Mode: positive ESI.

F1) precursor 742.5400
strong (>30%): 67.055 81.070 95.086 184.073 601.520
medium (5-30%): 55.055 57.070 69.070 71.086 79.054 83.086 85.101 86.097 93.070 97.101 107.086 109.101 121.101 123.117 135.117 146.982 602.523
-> Composition C41H77NO8P+; not identified further. Class: Glycerophospholipids. Elutes at 461 s.
Fragment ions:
  55.055: C4H7+
  57.070: C4H9+
  67.055: C5H7+
  69.070: C5H9+
  71.086: C5H11+
  79.054: C6H7+
  81.070: C6H9+
  83.086: C6H11+
  85.101: C6H13+
  86.097: C5H12N+
  93.070: C7H9+
  95.086: C7H11+
  97.101: C7H13+
  107.086: C8H11+
  109.101: C8H13+
  123.117: C9H15+
  135.117: C10H15+
  184.073: C5H15NO4P+
  601.520: C39H69O4+ (loss of C2H8NO4P)

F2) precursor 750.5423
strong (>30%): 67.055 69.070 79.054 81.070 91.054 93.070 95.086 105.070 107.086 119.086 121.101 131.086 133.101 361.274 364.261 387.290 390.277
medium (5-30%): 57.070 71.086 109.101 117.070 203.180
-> C43H76NO7P, [M+H]+: PE O-38:6 or an isomer (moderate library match). Elutes at 460 s.
Fragment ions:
  67.055: C5H7+
  79.054: C6H7+
  81.070: C6H9+
  91.054: C7H7+
  93.070: C7H9+
  95.086: C7H11+
  105.070: C8H9+
  107.086: C8H11+
  109.101: C8H13+
  117.070: C9H9+
  119.086: C9H11+
  131.086: C10H11+
  203.180: C15H23+
  361.274: C23H37O3+
  364.261: C18H39NO4P+
  387.290: C25H39O3+
  390.277: C20H41NO4P+

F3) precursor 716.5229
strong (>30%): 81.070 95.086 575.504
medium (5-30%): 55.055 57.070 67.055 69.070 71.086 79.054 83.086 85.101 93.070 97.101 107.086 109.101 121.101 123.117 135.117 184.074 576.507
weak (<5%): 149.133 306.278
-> Composition C39H75NO8P+; not identified further. Class: Glycerophospholipids. Elutes at 461 s.
Fragment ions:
  55.055: C4H7+
  57.070: C4H9+
  67.055: C5H7+
  69.070: C5H9+
  71.086: C5H11+
  79.054: C6H7+
  81.070: C6H9+
  83.086: C6H11+
  85.101: C6H13+
  93.070: C7H9+
  95.086: C7H11+
  97.101: C7H13+
  107.086: C8H11+
  109.101: C8H13+
  123.117: C9H15+
  135.117: C10H15+
  149.133: C11H17+
  184.074: C5H15NO4P+
  306.278: C20H36NO+
  575.504: C37H67O4+ (loss of C2H8NO4P)

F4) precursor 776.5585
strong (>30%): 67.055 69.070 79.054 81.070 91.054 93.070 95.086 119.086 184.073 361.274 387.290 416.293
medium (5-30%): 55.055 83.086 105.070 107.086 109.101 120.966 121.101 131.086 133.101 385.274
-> Composition C45H79NO7P+; not identified further. Class: Glycerophospholipids. Elutes at 462 s.
Fragment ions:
  55.055: C4H7+
  67.055: C5H7+
  69.070: C5H9+
  79.054: C6H7+
  81.070: C6H9+
  83.086: C6H11+
  91.054: C7H7+
  93.070: C7H9+
  95.086: C7H11+
  105.070: C8H9+
  107.086: C8H11+
  109.101: C8H13+
  119.086: C9H11+
  131.086: C10H11+
  184.073: C5H15NO4P+
  361.274: C23H37O3+
  385.274: C25H37O3+
  387.290: C25H39O3+
  416.293: C22H43NO4P+

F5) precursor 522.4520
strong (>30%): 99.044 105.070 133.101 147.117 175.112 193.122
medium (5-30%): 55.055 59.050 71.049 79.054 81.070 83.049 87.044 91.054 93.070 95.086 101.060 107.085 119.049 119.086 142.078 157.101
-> Tentative composition C32H60NO4+. Another ion of the same compound would help confirm this. Elutes at 415 s.
Fragment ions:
  55.055: C4H7+
  59.050: C3H7O+
  71.049: C4H7O+
  79.054: C6H7+
  81.070: C6H9+
  83.049: C5H7O+
  87.044: C4H7O2+
  91.054: C7H7+
  93.070: C7H9+
  95.086: C7H11+
  99.044: C5H7O2+
  101.060: C5H9O2+
  105.070: C8H9+
  107.085: C8H11+
  119.049: C8H7O+
  119.086: C9H11+
  147.117: C11H15+
  157.101: C12H13+
  175.112: C12H15O+
  193.122: C12H17O2+

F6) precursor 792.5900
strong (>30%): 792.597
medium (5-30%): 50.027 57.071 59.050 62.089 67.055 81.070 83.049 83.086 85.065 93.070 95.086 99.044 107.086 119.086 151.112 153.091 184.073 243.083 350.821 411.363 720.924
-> Level 3: PC O-38:6 | C46H82NO7P | [M+H]+. Elutes at 440 s.
Fragment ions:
  57.071: C4H9+
  59.050: C3H7O+
  67.055: C5H7+
  81.070: C6H9+
  83.049: C5H7O+
  83.086: C6H11+
  85.065: C5H9O+
  93.070: C7H9+
  95.086: C7H11+
  99.044: C5H7O2+
  107.086: C8H11+
  119.086: C9H11+
  151.112: C10H15O+
  153.091: C9H13O2+
  184.073: C5H15NO4P+
  411.363: C29H47O+
  792.597: C46H83NO7P+ precursor

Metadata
Species: Homo sapiens
Mass spectrometer: Q Exactive
Extract: ethanol-water (9:1)
Clinical group: healthy
Method: C18 positive ESI, Q Exactive
Material: oral cavity
Dataset: Amerindians UrbanizationGradient
Keywords: feces, urine, skin, urban
MassIVE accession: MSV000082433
